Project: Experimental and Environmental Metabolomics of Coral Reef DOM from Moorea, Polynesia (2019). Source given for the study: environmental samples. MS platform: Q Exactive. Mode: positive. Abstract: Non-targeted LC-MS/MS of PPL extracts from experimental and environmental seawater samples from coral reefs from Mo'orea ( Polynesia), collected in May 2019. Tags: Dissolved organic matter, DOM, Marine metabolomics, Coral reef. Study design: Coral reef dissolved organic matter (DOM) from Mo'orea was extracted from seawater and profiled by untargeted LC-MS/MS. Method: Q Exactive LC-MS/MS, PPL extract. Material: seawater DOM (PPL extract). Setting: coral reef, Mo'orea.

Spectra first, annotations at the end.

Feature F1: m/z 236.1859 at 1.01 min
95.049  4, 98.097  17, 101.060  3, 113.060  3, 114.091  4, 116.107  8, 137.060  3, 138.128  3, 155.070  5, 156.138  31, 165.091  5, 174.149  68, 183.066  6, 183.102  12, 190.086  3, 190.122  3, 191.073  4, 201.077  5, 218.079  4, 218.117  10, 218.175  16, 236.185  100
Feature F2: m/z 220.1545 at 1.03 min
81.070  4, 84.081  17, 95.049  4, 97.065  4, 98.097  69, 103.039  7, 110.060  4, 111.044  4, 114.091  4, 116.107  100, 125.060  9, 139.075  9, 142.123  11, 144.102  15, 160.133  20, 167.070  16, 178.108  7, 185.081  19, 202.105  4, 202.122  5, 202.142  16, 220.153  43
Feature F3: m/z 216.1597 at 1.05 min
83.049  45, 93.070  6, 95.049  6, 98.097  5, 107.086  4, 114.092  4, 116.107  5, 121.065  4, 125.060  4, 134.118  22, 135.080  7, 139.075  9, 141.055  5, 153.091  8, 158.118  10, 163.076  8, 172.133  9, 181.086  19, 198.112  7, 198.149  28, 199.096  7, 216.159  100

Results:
F1 (236.1859): C11H26NO4+; most likely C11H25NO4 as [M+H]+. No structure assigned.
Possible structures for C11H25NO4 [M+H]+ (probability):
- CC(O)CN(CC(C)O)CC(C)OCCO (0.27)
- other (0.73)
Fragment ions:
- 236.185 C11H26NO4+ precursor
- 218.175 C11H24NO3+ (H2O lost)
- 174.149 C9H20NO2+ (C2H6O2 lost)
- 156.138 C9H18NO+ (C2H8O3 lost)
- 116.107 C6H14NO+
- 114.091 C6H12NO+
- 101.060 C5H9O2+
- 98.097 C6H12N+
- 95.049 C6H7O+
F2 (220.1545): C10H22NO4+; most likely C10H21NO4 as [M+H]+. No structure assigned.
Fragment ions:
- 220.153 C10H22NO4+ precursor
- 178.108 C7H16NO4+ (C3H6 lost)
- 160.133 C8H18NO2+ (C2H4O2 lost)
- 144.102 C7H14NO2+ (C3H8O2 lost)
- 142.123 C8H16NO+ (C2H6O3 lost)
- 139.075 C8H11O2+ (C2H11NO2 lost)
- 125.060 C7H9O2+ (C3H13NO2 lost)
- 116.107 C6H14NO+
- 114.091 C6H12NO+
- 111.044 C6H7O2+
- 103.039 C4H7O3+
- 98.097 C6H12N+
- 97.065 C6H9O+
- 84.081 C5H10N+
- 81.070 C6H9+
F3 (216.1597): The ion is C11H22NO3+.
Fragment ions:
- 216.159 C11H22NO3+ precursor
- 198.149 C11H20NO2+ (H2O lost)
- 172.133 C9H18NO2+ (C2H4O lost)
- 158.118 C8H16NO2+ (C3H6O lost)
- 153.091 C9H13O2+ (C2H9NO lost)
- 139.075 C8H11O2+ (C3H11NO lost)
- 134.118 C6H16NO2+ (C5H6O lost)
- 121.065 C8H9O+ (C3H13NO2 lost)
- 116.107 C6H14NO+
- 114.092 C6H12NO+
- 107.086 C8H11+
- 98.097 C6H12N+
- 95.049 C6H7O+
- 93.070 C7H9+
- 83.049 C5H7O+
